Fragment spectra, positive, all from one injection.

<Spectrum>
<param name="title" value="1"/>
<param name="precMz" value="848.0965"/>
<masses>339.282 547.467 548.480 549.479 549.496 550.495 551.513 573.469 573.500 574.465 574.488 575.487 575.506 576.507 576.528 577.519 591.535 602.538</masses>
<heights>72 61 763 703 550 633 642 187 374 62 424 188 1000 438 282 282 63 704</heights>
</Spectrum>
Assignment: Unassigned. Elutes at 10.5 min.

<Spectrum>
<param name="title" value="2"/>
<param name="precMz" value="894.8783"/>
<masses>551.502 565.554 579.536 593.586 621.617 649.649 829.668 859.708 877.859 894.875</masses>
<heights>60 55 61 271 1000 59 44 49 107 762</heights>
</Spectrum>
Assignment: No annotation. Elutes at 11.7 min.

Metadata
Species: Homo sapiens
This injection: method: reversed-phase LC-MS, positive mode, QTOF; clinical group: healthy control; treatment: rest; material: plasma
Study: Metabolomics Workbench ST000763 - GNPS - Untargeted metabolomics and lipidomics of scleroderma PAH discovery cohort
